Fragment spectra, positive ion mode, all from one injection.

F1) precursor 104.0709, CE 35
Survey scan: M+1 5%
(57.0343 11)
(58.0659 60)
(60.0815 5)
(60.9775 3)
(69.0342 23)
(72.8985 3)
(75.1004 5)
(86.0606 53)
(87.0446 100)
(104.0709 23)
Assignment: Likely formula C4H9NO2 ([M+H]+, ion C4H10NO2+). (p = 0.92). It comes off at 503 s.
Chance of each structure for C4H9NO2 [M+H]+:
gamma-Aminobutyric acid, NCCCC(=O)O, p=20%
not listed, p=80%
Fragment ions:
m/z 104.0709 C4H10NO2+ precursor
m/z 87.0446 C4H7O2+
m/z 86.0606 C4H8NO+
m/z 69.0342 C4H5O+
m/z 60.0815 C3H10N+
m/z 58.0659 C3H8N+
m/z 57.0343 C3H5O+

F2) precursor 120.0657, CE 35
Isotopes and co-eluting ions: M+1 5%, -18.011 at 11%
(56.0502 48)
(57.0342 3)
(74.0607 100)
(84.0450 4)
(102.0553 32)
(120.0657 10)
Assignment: Likely formula C4H9NO3 ([M+H]+, ion C4H10NO3+). Likely class: Carboxylic acids and derivatives. (p = 1.00). It comes off at 504 s.
Chance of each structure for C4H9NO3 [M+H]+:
threonine, CC(O)C(N)C(=O)O, p=16%
not listed, p=84%
Fragment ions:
m/z 120.0657 C4H10NO3+ precursor
m/z 102.0553 C4H8NO2+
m/z 74.0607 C3H8NO+
m/z 56.0502 C3H6N+

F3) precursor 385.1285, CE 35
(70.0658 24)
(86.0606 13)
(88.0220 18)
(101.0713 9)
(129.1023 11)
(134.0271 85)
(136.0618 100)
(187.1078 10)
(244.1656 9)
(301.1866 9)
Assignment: S-adenosylhomocysteine, Nc1ncnc2c1ncn2C1OC(CSCCC(N)C(=O)O)C(O)C1O or a close isomer (C14H20N6O5S, [M+H]+). (p = 0.91). It comes off at 503 s.
Chance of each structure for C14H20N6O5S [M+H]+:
S-adenosylhomocysteine, Nc1ncnc2c1ncn2C1OC(CSCCC(N)C(=O)O)C(O)C1O, p=28%
not listed, p=72%
Fragment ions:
m/z 187.1078 C8H15N2O3+
m/z 136.0618 C5H6N5+
m/z 134.0271 C4H8NO2S+
m/z 129.1023 C6H13N2O+
m/z 101.0713 C4H9N2O+
m/z 88.0220 C3H6NS+
m/z 86.0606 C4H8NO+
m/z 70.0658 C4H8N+

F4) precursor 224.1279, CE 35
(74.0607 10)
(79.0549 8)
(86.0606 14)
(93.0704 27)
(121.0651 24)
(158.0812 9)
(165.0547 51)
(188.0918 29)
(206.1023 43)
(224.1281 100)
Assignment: The ion is C12H18NO3+. (p = 0.99). It comes off at 497 s.
Fragment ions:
m/z 224.1281 C12H18NO3+ precursor
m/z 165.0547 C9H9O3+
m/z 158.0812 C7H12NO3+
m/z 121.0651 C8H9O+
m/z 93.0704 C7H9+
m/z 86.0606 C4H8NO+
m/z 79.0549 C6H7+
m/z 74.0607 C3H8NO+

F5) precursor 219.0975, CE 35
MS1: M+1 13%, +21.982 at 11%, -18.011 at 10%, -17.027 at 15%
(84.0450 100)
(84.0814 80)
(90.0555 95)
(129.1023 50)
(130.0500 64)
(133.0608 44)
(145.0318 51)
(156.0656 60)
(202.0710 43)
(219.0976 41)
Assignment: Likely formula C8H14N2O5 ([M+H]+, ion C8H15N2O5+). Likely class: Carboxylic acids and derivatives. (p = 0.97). It comes off at 494 s.
Chance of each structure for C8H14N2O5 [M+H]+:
CC(NC(=O)CCC(N)C(=O)O)C(=O)O, p=11%
not listed, p=89%
Fragment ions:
m/z 219.0976 C8H15N2O5+ precursor
m/z 202.0710 C8H12NO5+
m/z 156.0656 C7H10NO3+
m/z 133.0608 C4H9N2O3+
m/z 130.0500 C5H8NO3+
m/z 129.1023 C6H13N2O+
m/z 90.0555 C3H8NO2+
m/z 84.0814 C5H10N+
m/z 84.0450 C4H6NO+

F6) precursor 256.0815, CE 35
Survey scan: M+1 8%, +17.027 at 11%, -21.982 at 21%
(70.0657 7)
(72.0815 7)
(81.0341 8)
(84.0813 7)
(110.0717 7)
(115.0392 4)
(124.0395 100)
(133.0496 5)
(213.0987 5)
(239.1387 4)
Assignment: The ion is C11H14NO6+. (p = 0.99). It comes off at 495 s.
Chance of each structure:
ribosylnicotinic acid, O=C([O-])c1ccc[n+](C2OC(CO)C(O)C2O)c1 as [M]+, p=30%
O=C([O-])c1ccc[n+](C2OCC(O)C(O)C2O)c1 as [M+H]+, p=4%
not listed, p=66%
Fragment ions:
m/z 133.0496 C5H9O4+
m/z 124.0395 C6H6NO2+
m/z 84.0813 C5H10N+
m/z 81.0341 C5H5O+
m/z 72.0815 C4H10N+
m/z 70.0657 C4H8N+

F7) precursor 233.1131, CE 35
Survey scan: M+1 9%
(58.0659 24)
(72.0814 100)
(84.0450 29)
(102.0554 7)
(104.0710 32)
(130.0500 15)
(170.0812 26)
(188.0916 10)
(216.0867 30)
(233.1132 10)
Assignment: Likely formula C9H16N2O5 ([M+H]+, ion C9H17N2O5+). Likely class: Carboxylic acids and derivatives. (p = 0.97). It comes off at 502 s.
Fragment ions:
m/z 233.1132 C9H17N2O5+ precursor
m/z 216.0867 C9H14NO5+
m/z 188.0916 C8H14NO4+
m/z 170.0812 C8H12NO3+
m/z 130.0500 C5H8NO3+
m/z 104.0710 C4H10NO2+
m/z 102.0554 C4H8NO2+
m/z 84.0450 C4H6NO+
m/z 72.0814 C4H10N+
m/z 58.0659 C3H8N+

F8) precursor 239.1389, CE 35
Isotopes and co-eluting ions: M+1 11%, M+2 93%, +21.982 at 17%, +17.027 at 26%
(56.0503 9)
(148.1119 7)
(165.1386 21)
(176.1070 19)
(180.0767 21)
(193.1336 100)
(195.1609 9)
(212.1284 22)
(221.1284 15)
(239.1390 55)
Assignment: The ion is C12H19N2O3+. (p = 0.98). It comes off at 496 s.
Fragment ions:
m/z 239.1390 C12H19N2O3+ precursor
m/z 221.1284 C12H17N2O2+
m/z 212.1284 C11H18NO3+
m/z 193.1336 C11H17N2O+
m/z 176.1070 C11H14NO+
m/z 165.1386 C10H17N2+
m/z 148.1119 C10H14N+
m/z 56.0503 C3H6N+

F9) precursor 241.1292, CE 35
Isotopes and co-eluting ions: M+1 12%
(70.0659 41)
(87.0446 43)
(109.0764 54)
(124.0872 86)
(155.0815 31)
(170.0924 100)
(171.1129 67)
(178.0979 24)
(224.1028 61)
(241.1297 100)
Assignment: Likely formula C10H16N4O3 ([M+H]+, ion C10H17N4O3+). (p = 1.00). It comes off at 496 s.
Chance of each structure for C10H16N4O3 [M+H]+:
Anserine, Cn1cncc1CC(NC(=O)CCN)C(=O)O, p=12%
not listed, p=88%
Fragment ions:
m/z 241.1297 C10H17N4O3+ precursor
m/z 224.1028 C10H14N3O3+
m/z 178.0979 C9H12N3O+
m/z 171.1129 C8H15N2O2+
m/z 170.0924 C7H12N3O2+
m/z 155.0815 C7H11N2O2+
m/z 124.0872 C6H10N3+
m/z 109.0764 C6H9N2+
m/z 87.0446 C4H7O2+
m/z 70.0659 C4H8N+

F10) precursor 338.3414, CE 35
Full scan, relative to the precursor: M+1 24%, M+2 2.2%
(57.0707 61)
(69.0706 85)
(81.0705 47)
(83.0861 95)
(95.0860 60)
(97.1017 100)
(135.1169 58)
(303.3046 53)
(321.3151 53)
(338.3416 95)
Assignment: The ion is C22H44NO+. (p = 1.00). It comes off at 498 s.
Fragment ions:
m/z 338.3416 C22H44NO+ precursor
m/z 321.3151 C22H41O+
m/z 303.3046 C22H39+
m/z 135.1169 C10H15+
m/z 97.1017 C7H13+
m/z 95.0860 C7H11+
m/z 83.0861 C6H11+
m/z 81.0705 C6H9+
m/z 69.0706 C5H9+
m/z 57.0707 C4H9+

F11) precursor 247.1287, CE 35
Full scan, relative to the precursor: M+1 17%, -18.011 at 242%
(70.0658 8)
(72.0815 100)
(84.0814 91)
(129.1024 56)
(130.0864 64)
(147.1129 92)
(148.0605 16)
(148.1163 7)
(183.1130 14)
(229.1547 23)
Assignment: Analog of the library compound (NC(CCCCNC(=O)CCC(N)C(=O)O)C(=O)O); mass difference -29.0265, -CH3N. 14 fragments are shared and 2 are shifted. Formula C10H18N2O5, [M+H]+. The scaffold is a hypothesis. It comes off at 497 s.
Fragment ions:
m/z 148.0605 C5H10NO4+
m/z 147.1129 C6H15N2O2+
m/z 130.0864 C6H12NO2+
m/z 129.1024 C6H13N2O+
m/z 84.0814 C5H10N+
m/z 72.0815 C4H10N+
m/z 70.0658 C4H8N+

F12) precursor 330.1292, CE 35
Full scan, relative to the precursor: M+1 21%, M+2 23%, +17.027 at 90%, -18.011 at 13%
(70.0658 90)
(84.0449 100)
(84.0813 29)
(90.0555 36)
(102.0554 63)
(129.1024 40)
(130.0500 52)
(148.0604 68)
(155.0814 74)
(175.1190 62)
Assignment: Likely formula C13H19N3O7 ([M+H]+, ion C13H20N3O7+). (p = 0.84). It comes off at 506 s.
Chance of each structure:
Glu-Ala-Glu, CC(NC(=O)C(N)CCC(=O)O)C(=O)NC(CCC(=O)O)C(=O)O as [M+H-H2O]+, p=11%
CC(NC(=O)C1CCC(=O)N1)C(=O)NC(CCC(=O)O)C(=O)O as [M+H]+ (in silico), p=5%
not listed, p=84%
Fragment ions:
m/z 155.0814 C7H11N2O2+
m/z 148.0604 C5H10NO4+
m/z 130.0500 C5H8NO3+
m/z 129.1024 C6H13N2O+
m/z 102.0554 C4H8NO2+
m/z 90.0555 C3H8NO2+
m/z 84.0813 C5H10N+
m/z 84.0449 C4H6NO+
m/z 70.0658 C4H8N+

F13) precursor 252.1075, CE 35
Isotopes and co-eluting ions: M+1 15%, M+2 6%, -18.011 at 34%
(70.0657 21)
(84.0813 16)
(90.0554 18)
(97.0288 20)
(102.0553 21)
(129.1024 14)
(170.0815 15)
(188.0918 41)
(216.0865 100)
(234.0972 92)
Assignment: Likely formula C9H17NO7 ([M+H]+, ion C9H18NO7+). Likely class: Carboxylic acids and derivatives. (p = 0.94). It comes off at 493 s.
Chance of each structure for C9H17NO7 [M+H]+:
N-(1-Deoxy-1-fructosyl)alanine, CC(NCC1(O)OC(CO)C(O)C1O)C(=O)O, p=16%
N-(1-deoxy-fructopyranos-1-yl)-alanine betaine, CC(NCC1(O)OCC(O)C(O)C1O)C(=O)O, p=11%
CC(NCC(=O)C(O)C(O)C(O)CO)C(=O)O, p=6%
CC(NC(C=O)C(O)C(O)C(O)CO)C(=O)O, p=4%
CC(NC1(CO)OCC(O)C(O)C1O)C(=O)O, p=4%
not listed, p=59%
Fragment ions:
m/z 234.0972 C9H16NO6+
m/z 216.0865 C9H14NO5+
m/z 188.0918 C8H14NO4+
m/z 170.0815 C8H12NO3+
m/z 102.0553 C4H8NO2+
m/z 97.0288 C5H5O2+
m/z 90.0554 C3H8NO2+
m/z 84.0813 C5H10N+
m/z 70.0657 C4H8N+

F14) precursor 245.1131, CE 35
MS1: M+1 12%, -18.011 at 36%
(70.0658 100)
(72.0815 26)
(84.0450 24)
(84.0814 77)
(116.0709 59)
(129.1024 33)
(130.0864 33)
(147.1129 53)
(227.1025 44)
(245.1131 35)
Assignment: Likely formula C10H16N2O5 ([M+H]+, ion C10H17N2O5+). (p = 0.92). It comes off at 501 s.
Chance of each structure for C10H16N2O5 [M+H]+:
Prolylglutamic acid, O=C(O)CCC(NC(=O)C1CCCN1)C(=O)O, p=6%
6-amino-2-[[(Z)-3-carboxyprop-2-enoyl]amino]hexanoic acid, NCCCCC(NC(=O)C=CC(=O)O)C(=O)O, p=4%
not listed, p=90%
Fragment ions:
m/z 245.1131 C10H17N2O5+ precursor
m/z 227.1025 C10H15N2O4+
m/z 147.1129 C6H15N2O2+
m/z 130.0864 C6H12NO2+
m/z 129.1024 C6H13N2O+
m/z 116.0709 C5H10NO2+
m/z 84.0814 C5H10N+
m/z 84.0450 C4H6NO+
m/z 72.0815 C4H10N+
m/z 70.0658 C4H8N+

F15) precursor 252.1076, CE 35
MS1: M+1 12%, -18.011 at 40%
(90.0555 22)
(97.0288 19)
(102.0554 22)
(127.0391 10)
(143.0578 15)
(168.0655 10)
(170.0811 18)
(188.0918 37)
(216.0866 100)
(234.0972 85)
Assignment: Likely formula C9H17NO7 ([M+H]+, ion C9H18NO7+). (p = 0.97). It comes off at 504 s.
Chance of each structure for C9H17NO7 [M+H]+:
N-(1-Deoxy-1-fructosyl)alanine, CC(NCC1(O)OC(CO)C(O)C1O)C(=O)O, p=19%
N-(1-deoxy-fructopyranos-1-yl)-alanine betaine, CC(NCC1(O)OCC(O)C(O)C1O)C(=O)O, p=16%
CC(NC(C=O)C(O)C(O)C(O)CO)C(=O)O, p=14%
CC(NCC(=O)C(O)C(O)C(O)CO)C(=O)O, p=4%
not listed, p=47%
Fragment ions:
m/z 234.0972 C9H16NO6+
m/z 216.0866 C9H14NO5+
m/z 188.0918 C8H14NO4+
m/z 170.0811 C8H12NO3+
m/z 168.0655 C8H10NO3+
m/z 127.0391 C6H7O3+
m/z 102.0554 C4H8NO2+
m/z 97.0288 C5H5O2+
m/z 90.0555 C3H8NO2+

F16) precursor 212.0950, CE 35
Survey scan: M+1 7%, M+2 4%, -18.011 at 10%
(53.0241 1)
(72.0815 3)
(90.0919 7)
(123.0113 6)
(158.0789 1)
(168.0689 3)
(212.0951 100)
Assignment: The ion is C7H18NO4S+. (p = 1.00). It comes off at 505 s.
Fragment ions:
m/z 212.0951 C7H18NO4S+ precursor
m/z 168.0689 C5H14NO3S+
m/z 123.0113 C3H7O3S+
m/z 90.0919 C4H12NO+
m/z 72.0815 C4H10N+

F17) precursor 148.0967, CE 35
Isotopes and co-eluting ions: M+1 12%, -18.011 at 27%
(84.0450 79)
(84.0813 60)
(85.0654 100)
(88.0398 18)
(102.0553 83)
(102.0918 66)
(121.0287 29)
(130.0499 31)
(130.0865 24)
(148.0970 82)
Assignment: The ion is C6H14NO3+. (p = 1.00). It comes off at 503 s.
Fragment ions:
m/z 148.0970 C6H14NO3+ precursor
m/z 130.0865 C6H12NO2+
m/z 102.0918 C5H12NO+
m/z 102.0553 C4H8NO2+
m/z 88.0398 C3H6NO2+
m/z 85.0654 C5H9O+
m/z 84.0813 C5H10N+
m/z 84.0450 C4H6NO+

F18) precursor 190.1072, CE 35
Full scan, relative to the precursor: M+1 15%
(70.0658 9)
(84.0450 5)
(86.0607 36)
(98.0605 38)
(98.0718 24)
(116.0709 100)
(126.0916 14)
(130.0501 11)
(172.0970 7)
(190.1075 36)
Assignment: The ion is C8H16NO4+. (p = 1.00). It comes off at 497 s.
Fragment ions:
m/z 190.1075 C8H16NO4+ precursor
m/z 172.0970 C8H14NO3+
m/z 130.0501 C5H8NO3+
m/z 126.0916 C7H12NO+
m/z 116.0709 C5H10NO2+
m/z 98.0605 C5H8NO+
m/z 86.0607 C4H8NO+
m/z 84.0450 C4H6NO+
m/z 70.0658 C4H8N+

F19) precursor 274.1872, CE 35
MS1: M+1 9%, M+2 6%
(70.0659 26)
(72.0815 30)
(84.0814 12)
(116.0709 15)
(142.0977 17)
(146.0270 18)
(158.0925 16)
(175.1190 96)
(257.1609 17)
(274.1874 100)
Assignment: Likely formula C11H23N5O3 ([M+H]+, ion C11H24N5O3+). (p = 0.93). It comes off at 495 s.
Chance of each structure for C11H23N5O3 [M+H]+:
Arg-Val, CC(C)C(NC(=O)C(N)CCCNC(=N)N)C(=O)O, p=6%
Valylarginine, CC(C)C(N)C(=O)NC(CCCNC(=N)N)C(=O)O, p=4%
not listed, p=90%
Fragment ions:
m/z 274.1874 C11H24N5O3+ precursor
m/z 257.1609 C11H21N4O3+
m/z 175.1190 C6H15N4O2+
m/z 158.0925 C6H12N3O2+
m/z 142.0977 C6H12N3O+
m/z 116.0709 C5H10NO2+
m/z 84.0814 C5H10N+
m/z 72.0815 C4H10N+
m/z 70.0659 C4H8N+

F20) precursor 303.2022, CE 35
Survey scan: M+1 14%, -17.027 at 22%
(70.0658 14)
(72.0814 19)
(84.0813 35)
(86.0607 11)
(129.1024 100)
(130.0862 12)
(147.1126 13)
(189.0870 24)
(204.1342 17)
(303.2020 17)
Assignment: Likely formula C13H26N4O4 ([M+H]+, ion C13H27N4O4+). (p = 0.97). It comes off at 505 s.
Fragment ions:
m/z 303.2020 C13H27N4O4+ precursor
m/z 204.1342 C8H18N3O3+
m/z 189.0870 C7H13N2O4+
m/z 147.1126 C6H15N2O2+
m/z 130.0862 C6H12NO2+
m/z 129.1024 C6H13N2O+
m/z 86.0607 C4H8NO+
m/z 84.0813 C5H10N+
m/z 72.0814 C4H10N+
m/z 70.0658 C4H8N+

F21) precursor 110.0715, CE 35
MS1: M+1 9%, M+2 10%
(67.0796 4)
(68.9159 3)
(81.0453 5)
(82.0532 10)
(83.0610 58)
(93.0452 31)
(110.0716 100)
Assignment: Likely formula C5H7N3 ([M+H]+, ion C5H8N3+). (p = 0.90). It comes off at 507 s.
Chance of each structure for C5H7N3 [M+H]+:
2-(1H-imidazol-5-yl)ethenamine, NC=Cc1cnc[nH]1, p=7%
3,4-diaminopyridine, N=c1cc[nH]cc1N, p=4%
not listed, p=89%
Fragment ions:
m/z 110.0716 C5H8N3+ precursor
m/z 93.0452 C5H5N2+
m/z 83.0610 C4H7N2+
m/z 81.0453 C4H5N2+

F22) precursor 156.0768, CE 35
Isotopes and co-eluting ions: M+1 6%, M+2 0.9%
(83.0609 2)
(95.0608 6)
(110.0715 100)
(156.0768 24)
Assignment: histidine, NC(Cc1c[nH]cn1)C(=O)O; C6H9N3O2, [M+H]+. No standard was run. Likely class: Carboxylic acids and derivatives. (p = 0.91). It comes off at 501 s.
Chance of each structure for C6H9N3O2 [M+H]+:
histidine, NC(Cc1c[nH]cn1)C(=O)O, p=91%
not listed, p=9%
Fragment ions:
m/z 156.0768 C6H10N3O2+ precursor
m/z 110.0715 C5H8N3+ histidine immonium
m/z 95.0608 C5H7N2+

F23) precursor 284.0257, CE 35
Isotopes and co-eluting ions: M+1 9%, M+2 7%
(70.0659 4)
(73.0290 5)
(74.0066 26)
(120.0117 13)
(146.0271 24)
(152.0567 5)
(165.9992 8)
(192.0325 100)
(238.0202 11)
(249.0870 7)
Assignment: Likely formula C8H13NO6S2 ([M+H]+, ion C8H14NO6S2+). (p = 0.99). It comes off at 500 s.
Chance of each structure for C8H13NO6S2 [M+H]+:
CC(O)C(=O)NC(CSSCC(=O)O)C(=O)O (in silico), p=12%
not listed, p=88%
Fragment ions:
m/z 238.0202 C7H12NO4S2+
m/z 192.0325 C6H10NO4S+
m/z 165.9992 C4H8NO2S2+
m/z 152.0567 C5H14NS2+
m/z 146.0271 C5H8NO2S+
m/z 120.0117 C3H6NO2S+
m/z 74.0066 C2H4NS+
m/z 73.0290 C3H5O2+
m/z 70.0659 C4H8N+

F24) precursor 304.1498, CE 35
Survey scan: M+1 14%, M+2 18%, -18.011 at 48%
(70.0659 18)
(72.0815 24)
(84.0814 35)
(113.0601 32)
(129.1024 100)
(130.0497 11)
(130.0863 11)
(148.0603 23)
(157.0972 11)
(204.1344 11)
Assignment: Likely formula C12H21N3O6 ([M+H]+, ion C12H22N3O6+). (p = 0.99). It comes off at 499 s.
Fragment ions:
m/z 204.1344 C8H18N3O3+
m/z 157.0972 C7H13N2O2+
m/z 148.0603 C5H10NO4+
m/z 130.0863 C6H12NO2+
m/z 130.0497 C5H8NO3+
m/z 129.1024 C6H13N2O+
m/z 113.0601 C6H9O2+
m/z 84.0814 C5H10N+
m/z 72.0815 C4H10N+
m/z 70.0659 C4H8N+

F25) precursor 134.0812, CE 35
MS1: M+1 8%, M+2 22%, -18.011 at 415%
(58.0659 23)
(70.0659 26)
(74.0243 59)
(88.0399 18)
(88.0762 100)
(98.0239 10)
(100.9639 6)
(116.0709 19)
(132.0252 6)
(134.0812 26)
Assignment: Likely formula C5H11NO3 ([M+H]+, ion C5H12NO3+). (p = 0.96). It comes off at 495 s.
Chance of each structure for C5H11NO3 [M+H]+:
2-amino-4-hydroxypentanoic acid, CC(O)CC(N)C(=O)O, p=13%
CCC(O)C(N)C(=O)O, p=4%
2-Amino-4-hydroxy-3-methylbutanoic acid, CC(CO)C(N)C(=O)O, p=4%
NC(CCCO)C(=O)O, p=4%
not listed, p=75%
Fragment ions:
m/z 134.0812 C5H12NO3+ precursor
m/z 116.0709 C5H10NO2+
m/z 88.0762 C4H10NO+
m/z 88.0399 C3H6NO2+
m/z 74.0243 C2H4NO2+
m/z 70.0659 C4H8N+
m/z 58.0659 C3H8N+

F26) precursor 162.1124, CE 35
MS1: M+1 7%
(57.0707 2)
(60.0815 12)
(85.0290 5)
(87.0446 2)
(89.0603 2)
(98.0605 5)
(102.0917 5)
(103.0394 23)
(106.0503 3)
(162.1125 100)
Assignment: The ion is C7H16NO3+. (p = 1.00). It comes off at 499 s.
Fragment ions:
m/z 162.1125 C7H16NO3+ precursor
m/z 106.0503 C3H8NO3+
m/z 103.0394 C4H7O3+
m/z 102.0917 C5H12NO+
m/z 98.0605 C5H8NO+
m/z 89.0603 C4H9O2+
m/z 87.0446 C4H7O2+
m/z 85.0290 C4H5O2+
m/z 60.0815 C3H10N+
m/z 57.0707 C4H9+

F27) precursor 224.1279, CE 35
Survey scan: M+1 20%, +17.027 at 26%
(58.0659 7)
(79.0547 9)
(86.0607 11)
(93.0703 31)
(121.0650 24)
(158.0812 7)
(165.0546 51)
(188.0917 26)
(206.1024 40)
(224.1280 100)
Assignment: The ion is C12H18NO3+. (p = 0.99). It comes off at 508 s.
Fragment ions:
m/z 224.1280 C12H18NO3+ precursor
m/z 165.0546 C9H9O3+
m/z 158.0812 C7H12NO3+
m/z 121.0650 C8H9O+
m/z 93.0703 C7H9+
m/z 86.0607 C4H8NO+
m/z 79.0547 C6H7+
m/z 58.0659 C3H8N+

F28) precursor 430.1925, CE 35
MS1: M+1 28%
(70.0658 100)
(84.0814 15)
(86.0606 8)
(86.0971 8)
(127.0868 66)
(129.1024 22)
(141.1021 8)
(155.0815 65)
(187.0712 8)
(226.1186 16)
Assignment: Likely formula C17H27N5O8 ([M+H]+, ion C17H28N5O8+). (p = 0.95). It comes off at 502 s.
Chance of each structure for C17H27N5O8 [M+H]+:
CC(NC(=O)C1CCCN1C(=O)CN)C(=O)NCC(=O)NC(CCC(=O)O)C(=O)O (in silico), p=22%
not listed, p=78%
Fragment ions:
m/z 226.1186 C10H16N3O3+
m/z 187.0712 C7H11N2O4+
m/z 155.0815 C7H11N2O2+
m/z 141.1021 C7H13N2O+
m/z 129.1024 C6H13N2O+
m/z 127.0868 C6H11N2O+
m/z 86.0971 C5H12N+
m/z 86.0606 C4H8NO+
m/z 84.0814 C5H10N+
m/z 70.0658 C4H8N+

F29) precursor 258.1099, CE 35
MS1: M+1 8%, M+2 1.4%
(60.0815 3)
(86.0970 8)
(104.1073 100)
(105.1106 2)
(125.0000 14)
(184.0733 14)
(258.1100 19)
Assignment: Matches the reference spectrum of Glycero-3-phosphocholine. Formula C8H21NO6P, ion [M]+, structure C[N+](C)(C)CCOP(=O)(O)OCC(O)CO. It comes off at 503 s.
Fragment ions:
m/z 258.1100 C8H21NO6P+ precursor
m/z 184.0733 C5H15NO4P+
m/z 125.0000 C2H6O4P+
m/z 104.1073 C5H14NO+
m/z 86.0970 C5H12N+
m/z 60.0815 C3H10N+

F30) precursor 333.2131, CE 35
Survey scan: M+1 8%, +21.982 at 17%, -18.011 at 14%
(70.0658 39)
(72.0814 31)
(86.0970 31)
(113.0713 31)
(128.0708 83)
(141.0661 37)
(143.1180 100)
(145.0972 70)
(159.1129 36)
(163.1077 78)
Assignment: Likely formula C14H28N4O5 ([M+H]+, ion C14H29N4O5+). (p = 0.93). It comes off at 496 s.
Fragment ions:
m/z 163.1077 C6H15N2O3+
m/z 159.1129 C7H15N2O2+
m/z 145.0972 C6H13N2O2+
m/z 143.1180 C7H15N2O+
m/z 141.0661 C6H9N2O2+
m/z 128.0708 C6H10NO2+
m/z 113.0713 C5H9N2O+
m/z 86.0970 C5H12N+
m/z 72.0814 C4H10N+
m/z 70.0658 C4H8N+

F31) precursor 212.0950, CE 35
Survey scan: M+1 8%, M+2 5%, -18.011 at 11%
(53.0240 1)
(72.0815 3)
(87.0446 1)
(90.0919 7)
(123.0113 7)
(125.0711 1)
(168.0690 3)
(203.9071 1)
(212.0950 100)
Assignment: The ion is C7H18NO4S+. Likely class: Organic sulfonic acids and derivatives. (p = 1.00). It comes off at 494 s.
Fragment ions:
m/z 212.0950 C7H18NO4S+ precursor
m/z 168.0690 C5H14NO3S+
m/z 123.0113 C3H7O3S+
m/z 90.0919 C4H12NO+
m/z 87.0446 C4H7O2+
m/z 72.0815 C4H10N+

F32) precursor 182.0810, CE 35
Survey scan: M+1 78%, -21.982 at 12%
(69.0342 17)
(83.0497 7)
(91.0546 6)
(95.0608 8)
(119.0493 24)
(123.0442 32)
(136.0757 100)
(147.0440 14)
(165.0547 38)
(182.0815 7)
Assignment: Tentative: Tyrosine (C9H11NO3, [M+H]+), NC(Cc1ccc(O)cc1)C(=O)O, or a close isomer. It comes off at 507 s.
Fragment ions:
m/z 182.0815 C9H12NO3+ precursor
m/z 165.0547 C9H9O3+
m/z 147.0440 C9H7O2+
m/z 136.0757 C8H10NO+
m/z 123.0442 C7H7O2+
m/z 119.0493 C8H7O+
m/z 91.0546 C7H7+

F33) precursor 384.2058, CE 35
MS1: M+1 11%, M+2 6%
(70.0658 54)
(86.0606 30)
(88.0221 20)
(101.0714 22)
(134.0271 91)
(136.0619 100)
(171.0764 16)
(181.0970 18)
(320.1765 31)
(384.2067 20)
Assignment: Ion C17H30N5O3S+; neutral C17H29N5O3S, RDBE 6; structure open. It comes off at 503 s.
Fragment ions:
m/z 384.2067 C17H30N5O3S+ precursor
m/z 320.1765 C12H26N5O3S+
m/z 181.0970 C9H13N2O2+
m/z 171.0764 C7H11N2O3+
m/z 136.0619 C5H6N5+
m/z 134.0271 C4H8NO2S+
m/z 101.0714 C4H9N2O+
m/z 88.0221 C3H6NS+
m/z 86.0606 C4H8NO+
m/z 70.0658 C4H8N+

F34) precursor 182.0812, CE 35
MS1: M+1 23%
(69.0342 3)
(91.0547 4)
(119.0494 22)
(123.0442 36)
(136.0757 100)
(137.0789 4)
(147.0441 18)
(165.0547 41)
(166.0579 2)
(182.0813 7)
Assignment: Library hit: Tyrosine; C9H11NO3; [M+H]+; NC(Cc1ccc(O)cc1)C(=O)O. Regioisomers cannot be ruled out by MS2. It comes off at 495 s.
Fragment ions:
m/z 182.0813 C9H12NO3+ precursor
m/z 165.0547 C9H9O3+
m/z 147.0441 C9H7O2+
m/z 136.0757 C8H10NO+
m/z 123.0442 C7H7O2+
m/z 119.0494 C8H7O+
m/z 91.0547 C7H7+

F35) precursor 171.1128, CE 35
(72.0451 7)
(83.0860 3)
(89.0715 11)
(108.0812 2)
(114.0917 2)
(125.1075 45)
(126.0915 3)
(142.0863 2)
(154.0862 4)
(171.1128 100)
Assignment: The ion is C8H15N2O2+. (p = 0.99). It comes off at 500 s.
Fragment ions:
m/z 171.1128 C8H15N2O2+ precursor
m/z 154.0862 C8H12NO2+
m/z 142.0863 C7H12NO2+
m/z 126.0915 C7H12NO+
m/z 125.1075 C7H13N2+
m/z 114.0917 C6H12NO+
m/z 89.0715 C3H9N2O+
m/z 83.0860 C6H11+
m/z 72.0451 C3H6NO+

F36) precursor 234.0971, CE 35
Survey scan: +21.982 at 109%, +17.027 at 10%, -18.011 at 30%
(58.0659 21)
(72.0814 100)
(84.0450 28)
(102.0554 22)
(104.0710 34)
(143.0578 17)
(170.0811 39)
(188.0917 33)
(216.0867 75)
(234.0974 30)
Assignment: The ion is C9H16NO6+. Likely class: Carboxylic acids and derivatives. (p = 1.00). It comes off at 501 s.
Fragment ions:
m/z 234.0974 C9H16NO6+ precursor
m/z 216.0867 C9H14NO5+
m/z 188.0917 C8H14NO4+
m/z 170.0811 C8H12NO3+
m/z 104.0710 C4H10NO2+
m/z 102.0554 C4H8NO2+
m/z 84.0450 C4H6NO+
m/z 72.0814 C4H10N+
m/z 58.0659 C3H8N+

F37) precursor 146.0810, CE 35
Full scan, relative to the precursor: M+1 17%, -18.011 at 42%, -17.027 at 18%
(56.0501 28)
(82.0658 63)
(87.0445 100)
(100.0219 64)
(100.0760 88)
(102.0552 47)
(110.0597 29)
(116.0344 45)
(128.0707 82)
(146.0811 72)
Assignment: The ion is C6H12NO3+. (p = 0.99). It comes off at 507 s.
Fragment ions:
m/z 146.0811 C6H12NO3+ precursor
m/z 128.0707 C6H10NO2+
m/z 116.0344 C4H6NO3+
m/z 110.0597 C6H8NO+
m/z 102.0552 C4H8NO2+
m/z 100.0760 C5H10NO+
m/z 87.0445 C4H7O2+
m/z 82.0658 C5H8N+
m/z 56.0501 C3H6N+

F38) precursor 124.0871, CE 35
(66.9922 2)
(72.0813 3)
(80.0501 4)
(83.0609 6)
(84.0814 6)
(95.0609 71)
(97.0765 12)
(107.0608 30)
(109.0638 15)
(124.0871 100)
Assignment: The ion is C6H10N3+. May be an in-source fragment. (p = 0.99). It comes off at 501 s.
Fragment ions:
m/z 124.0871 C6H10N3+ precursor
m/z 109.0638 C5H7N3+•
m/z 107.0608 C6H7N2+
m/z 97.0765 C5H9N2+
m/z 95.0609 C5H7N2+
m/z 84.0814 C5H10N+
m/z 83.0609 C4H7N2+
m/z 80.0501 C5H6N+

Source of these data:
Organism: Bacteroides fragilis
Instrument: Thermo Q-Exactive HF
Preparation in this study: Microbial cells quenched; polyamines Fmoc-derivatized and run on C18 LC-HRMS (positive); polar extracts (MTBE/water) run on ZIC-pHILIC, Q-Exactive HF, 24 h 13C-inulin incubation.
Material: microbial cells
Strain: ATCC 25285
Treatment: 13C-labelled inulin tracer
Method: HILIC-HRMS
Time: 24 h
Dataset: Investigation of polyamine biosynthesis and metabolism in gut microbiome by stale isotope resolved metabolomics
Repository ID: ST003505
